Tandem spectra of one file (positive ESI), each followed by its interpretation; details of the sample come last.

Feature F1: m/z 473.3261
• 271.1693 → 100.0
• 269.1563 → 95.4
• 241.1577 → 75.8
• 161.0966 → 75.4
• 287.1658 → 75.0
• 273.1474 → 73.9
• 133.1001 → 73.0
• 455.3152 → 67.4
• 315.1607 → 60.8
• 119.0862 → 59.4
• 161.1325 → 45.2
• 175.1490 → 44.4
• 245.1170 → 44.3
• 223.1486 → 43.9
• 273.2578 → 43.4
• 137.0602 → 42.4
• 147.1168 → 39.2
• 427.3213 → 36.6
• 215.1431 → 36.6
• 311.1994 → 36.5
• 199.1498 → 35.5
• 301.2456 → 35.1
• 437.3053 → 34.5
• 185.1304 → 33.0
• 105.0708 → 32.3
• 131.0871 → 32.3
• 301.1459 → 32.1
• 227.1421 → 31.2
The ion is C29H45O5+. (p = 0.99). Elutes at 328 s.
Annotated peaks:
- 119.0862 C9H11+
- 133.1001 C10H13+
- 137.0602 C8H9O2+
- 147.1168 C11H15+
- 161.0966 C11H13O+
- 161.1325 C12H17+
- 175.1490 C13H19+
- 215.1431 C15H19O+
- 223.1486 C17H19+
- 227.1421 C16H19O+
- 241.1577 C17H21O+
- 245.1170 C15H17O3+
- 271.1693 C18H23O2+
- 273.1474 C17H21O3+
- 273.2578 C20H33+
- 311.1994 C21H27O2+ loss of C8H18O3
- 427.3213 C28H43O3+ loss of CH2O2
- 437.3053 C29H41O3+ loss of 2 H2O
- 455.3152 C29H43O4+ loss of H2O

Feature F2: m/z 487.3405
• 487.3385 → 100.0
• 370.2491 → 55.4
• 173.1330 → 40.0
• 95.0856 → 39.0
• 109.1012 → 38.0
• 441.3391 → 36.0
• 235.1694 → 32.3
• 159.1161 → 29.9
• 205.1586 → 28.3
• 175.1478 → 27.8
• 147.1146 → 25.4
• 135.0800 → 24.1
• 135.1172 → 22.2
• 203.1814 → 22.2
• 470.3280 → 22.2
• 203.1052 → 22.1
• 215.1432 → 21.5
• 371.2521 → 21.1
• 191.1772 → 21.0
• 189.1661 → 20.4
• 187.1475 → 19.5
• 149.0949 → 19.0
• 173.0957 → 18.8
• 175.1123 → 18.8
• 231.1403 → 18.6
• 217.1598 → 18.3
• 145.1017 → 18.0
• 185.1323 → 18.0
The ion is C30H47O5+. (p = 1.00). Elutes at 306 s.
Annotated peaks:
- 95.0856 C7H11+
- 109.1012 C8H13+
- 135.0800 C9H11O+
- 135.1172 C10H15+
- 145.1017 C11H13+
- 159.1161 C12H15+
- 173.0957 C12H13O+
- 173.1330 C13H17+
- 175.1123 C12H15O+
- 175.1478 C13H19+
- 185.1323 C14H17+
- 187.1475 C14H19+
- 205.1586 C14H21O+
- 215.1432 C15H19O+
- 235.1694 C15H23O2+
- 370.2491 C24H34O3+•
- 487.3385 C30H47O5+ precursor

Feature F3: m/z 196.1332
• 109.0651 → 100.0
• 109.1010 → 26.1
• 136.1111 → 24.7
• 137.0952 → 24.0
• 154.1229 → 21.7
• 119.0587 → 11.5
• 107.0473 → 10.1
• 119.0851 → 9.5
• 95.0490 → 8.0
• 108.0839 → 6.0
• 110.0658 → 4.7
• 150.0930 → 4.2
The ion is C11H18NO2+. (p = 1.00). Elutes at 181 s.
Annotated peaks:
- 95.0490 C6H7O+ loss of C5H11NO
- 109.0651 C7H9O+ loss of C4H9NO
- 109.1010 C8H13+ loss of C3H5NO2
- 119.0851 C9H11+ loss of C2H7NO2
- 136.1111 C9H14N+ loss of C2H4O2
- 137.0952 C9H13O+ loss of C2H5NO
- 154.1229 C9H16NO+ loss of C2H2O

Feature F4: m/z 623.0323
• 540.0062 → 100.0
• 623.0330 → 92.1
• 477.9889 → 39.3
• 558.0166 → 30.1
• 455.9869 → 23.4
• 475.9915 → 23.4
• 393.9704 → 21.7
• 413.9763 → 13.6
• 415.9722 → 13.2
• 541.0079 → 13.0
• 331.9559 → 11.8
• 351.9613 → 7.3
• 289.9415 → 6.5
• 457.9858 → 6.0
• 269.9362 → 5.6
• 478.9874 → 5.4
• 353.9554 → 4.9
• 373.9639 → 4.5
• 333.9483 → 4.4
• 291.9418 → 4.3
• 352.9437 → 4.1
No annotation. Elutes at 425 s.

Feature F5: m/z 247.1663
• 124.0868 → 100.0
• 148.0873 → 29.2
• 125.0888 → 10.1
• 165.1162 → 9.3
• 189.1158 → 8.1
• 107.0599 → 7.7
The ion is C12H19N6+. Another ion of the same compound would help confirm this. (p = 0.97). Elutes at 734 s.
Annotated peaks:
- 107.0599 C6H7N2+ loss of C6H12N4
- 124.0868 C6H10N3+ loss of C6H9N3
- 148.0873 C8H10N3+ loss of C4H9N3

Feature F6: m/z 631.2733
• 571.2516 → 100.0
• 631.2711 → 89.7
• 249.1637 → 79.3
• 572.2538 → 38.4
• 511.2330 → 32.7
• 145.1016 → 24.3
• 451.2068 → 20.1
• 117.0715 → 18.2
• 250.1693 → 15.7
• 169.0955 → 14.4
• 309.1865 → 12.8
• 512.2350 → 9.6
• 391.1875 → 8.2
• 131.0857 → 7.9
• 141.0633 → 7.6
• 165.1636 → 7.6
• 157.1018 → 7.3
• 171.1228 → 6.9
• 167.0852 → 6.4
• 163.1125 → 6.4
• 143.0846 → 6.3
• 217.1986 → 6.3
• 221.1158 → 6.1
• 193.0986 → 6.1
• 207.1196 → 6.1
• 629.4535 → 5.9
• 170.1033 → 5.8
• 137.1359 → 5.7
C31H44NaO12+; most likely C31H44O12 as [M+Na]+. No structure assigned. (p = 0.91). Elutes at 361 s.
Annotated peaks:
- 131.0857 C10H11+
- 143.0846 C11H11+
- 145.1016 C11H13+
- 157.1018 C12H13+
- 163.1125 C11H15O+
- 165.1636 C12H21+
- 167.0852 C13H11+
- 249.1637 C19H21+
- 391.1875 C23H28NaO4+
- 451.2068 C25H32NaO6+ loss of C6H12O6
- 511.2330 C29H35O8+ loss of C2H9NaO4
- 571.2516 C29H40NaO10+ loss of C2H4O2
- 631.2711 C31H44NaO12+ precursor

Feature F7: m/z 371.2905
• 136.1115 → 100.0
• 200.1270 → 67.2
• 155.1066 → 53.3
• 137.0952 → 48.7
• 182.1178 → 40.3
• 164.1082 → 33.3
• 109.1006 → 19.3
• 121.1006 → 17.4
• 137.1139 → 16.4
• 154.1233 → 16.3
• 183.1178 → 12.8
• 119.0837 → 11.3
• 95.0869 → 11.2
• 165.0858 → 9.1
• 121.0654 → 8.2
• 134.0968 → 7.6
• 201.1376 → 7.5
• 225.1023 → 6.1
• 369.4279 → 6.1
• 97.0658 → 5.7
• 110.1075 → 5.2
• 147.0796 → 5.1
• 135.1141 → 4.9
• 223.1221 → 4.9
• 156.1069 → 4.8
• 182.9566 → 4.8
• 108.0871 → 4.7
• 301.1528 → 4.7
C20H39N2O4+; most likely C20H35NO4 as [M+NH4]+. No structure assigned. Likely class: Fatty Acyls. (p = 0.93). Elutes at 413 s.
Annotated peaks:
- 109.1006 C8H13+
- 121.0654 C8H9O+
- 121.1006 C9H13+
- 134.0968 C9H12N+
- 136.1115 C9H14N+
- 137.0952 C9H13O+
- 147.0796 C10H11O+
- 154.1233 C9H16NO+
- 155.1066 C9H15O2+
- 182.1178 C10H16NO2+ loss of C10H23NO2
- 200.1270 C10H18NO3+ loss of C10H21NO
- 201.1376 C13H17N2+ loss of C7H22O4

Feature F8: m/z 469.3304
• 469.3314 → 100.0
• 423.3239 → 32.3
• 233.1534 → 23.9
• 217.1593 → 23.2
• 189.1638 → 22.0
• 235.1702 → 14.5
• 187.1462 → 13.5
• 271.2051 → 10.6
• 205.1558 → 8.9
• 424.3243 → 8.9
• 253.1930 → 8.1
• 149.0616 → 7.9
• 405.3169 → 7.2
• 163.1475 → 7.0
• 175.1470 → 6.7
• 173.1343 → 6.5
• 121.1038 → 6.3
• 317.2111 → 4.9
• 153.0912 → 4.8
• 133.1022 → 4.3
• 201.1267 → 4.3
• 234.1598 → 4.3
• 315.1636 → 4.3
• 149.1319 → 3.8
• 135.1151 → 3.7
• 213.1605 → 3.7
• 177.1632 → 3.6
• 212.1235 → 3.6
The ion is C30H45O4+. (p = 1.00). Elutes at 388 s.
Annotated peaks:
- 149.1319 C11H17+
- 153.0912 C9H13O2+
- 163.1475 C12H19+
- 175.1470 C13H19+
- 177.1632 C13H21+
- 189.1638 C14H21+
- 201.1267 C14H17O+
- 217.1593 C15H21O+
- 233.1534 C15H21O2+
- 235.1702 C15H23O2+
- 271.2051 C19H27O+ loss of C11H18O3
- 317.2111 C20H29O3+ loss of C10H16O
- 405.3169 C29H41O+ loss of CH2O2 + H2O
- 423.3239 C29H43O2+ loss of CH2O2
- 469.3314 C30H45O4+ precursor

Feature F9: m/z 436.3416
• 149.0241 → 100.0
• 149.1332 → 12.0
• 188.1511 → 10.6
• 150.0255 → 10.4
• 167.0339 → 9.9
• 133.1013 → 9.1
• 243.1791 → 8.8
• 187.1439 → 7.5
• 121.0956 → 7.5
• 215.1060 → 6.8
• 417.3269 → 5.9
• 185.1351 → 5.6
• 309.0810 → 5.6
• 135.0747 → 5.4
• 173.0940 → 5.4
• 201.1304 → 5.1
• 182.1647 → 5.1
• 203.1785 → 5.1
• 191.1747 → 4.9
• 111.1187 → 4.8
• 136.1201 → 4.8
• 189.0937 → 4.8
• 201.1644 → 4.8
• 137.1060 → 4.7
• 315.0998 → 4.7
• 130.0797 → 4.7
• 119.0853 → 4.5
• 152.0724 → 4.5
The ion is C26H46NO4+. (p = 0.95). Elutes at 507 s.
Annotated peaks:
- 119.0853 C9H11+
- 133.1013 C10H13+
- 149.0241 C8H5O3+
- 149.1332 C11H17+
- 167.0339 C8H7O4+
- 201.1644 C15H21+
- 203.1785 C15H23+
- 215.1060 C14H15O2+

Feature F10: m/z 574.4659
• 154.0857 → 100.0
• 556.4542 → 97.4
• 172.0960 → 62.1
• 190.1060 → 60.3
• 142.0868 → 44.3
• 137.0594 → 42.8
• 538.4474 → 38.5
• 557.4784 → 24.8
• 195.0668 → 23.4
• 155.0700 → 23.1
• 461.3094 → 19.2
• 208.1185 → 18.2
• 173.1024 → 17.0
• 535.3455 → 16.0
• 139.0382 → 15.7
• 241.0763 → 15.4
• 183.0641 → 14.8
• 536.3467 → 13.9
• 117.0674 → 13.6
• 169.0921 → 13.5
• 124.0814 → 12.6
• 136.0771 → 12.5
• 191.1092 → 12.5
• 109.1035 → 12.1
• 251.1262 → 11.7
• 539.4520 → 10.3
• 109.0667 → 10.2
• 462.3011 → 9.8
Best ion formula, uncertain: C32H64NO7+. (p = 0.80). Elutes at 486 s.
Annotated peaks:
- 137.0594 C8H9O2+
- 139.0382 C7H7O3+
- 142.0868 C7H12NO2+
- 154.0857 C8H12NO2+
- 155.0700 C8H11O3+
- 172.0960 C8H14NO3+
- 183.0641 C9H11O4+
- 208.1185 C8H18NO5+
- 538.4474 C32H60NO5+ loss of 2 H2O
- 556.4542 C32H62NO6+ loss of H2O

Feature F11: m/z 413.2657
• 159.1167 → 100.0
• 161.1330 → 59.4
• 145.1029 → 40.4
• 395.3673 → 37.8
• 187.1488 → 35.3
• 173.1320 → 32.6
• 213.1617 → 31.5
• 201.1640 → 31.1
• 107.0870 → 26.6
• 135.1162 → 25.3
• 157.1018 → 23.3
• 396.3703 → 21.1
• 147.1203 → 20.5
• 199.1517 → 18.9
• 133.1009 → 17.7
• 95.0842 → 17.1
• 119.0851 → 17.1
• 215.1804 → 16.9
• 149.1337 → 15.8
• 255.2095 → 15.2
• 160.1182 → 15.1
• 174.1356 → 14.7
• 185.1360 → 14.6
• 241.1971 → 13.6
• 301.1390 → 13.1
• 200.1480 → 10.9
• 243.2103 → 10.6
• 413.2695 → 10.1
C24H38NaO4+; most likely C24H38O4 as [M+Na]+. No structure assigned. (p = 0.92). Elutes at 507 s.
Annotated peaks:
- 119.0851 C9H11+
- 133.1009 C10H13+
- 135.1162 C10H15+
- 157.1018 C12H13+
- 159.1167 C12H15+
- 161.1330 C12H17+
- 173.1320 C13H17+
- 187.1488 C14H19+
- 201.1640 C15H21+
- 243.2103 C18H27+ loss of C6H11NaO4
- 255.2095 C19H27+ loss of C5H11NaO4
- 413.2695 C24H38NaO4+ precursor

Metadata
Organism or sample type: Atta texana
MS platform: maXis
Run details: material: fungus garden; setting: fungus garden layer D; extract: dichloromethane-methanol (2:1); method: C18 reversed phase LC, maXis Q-TOF, ESI positive
Data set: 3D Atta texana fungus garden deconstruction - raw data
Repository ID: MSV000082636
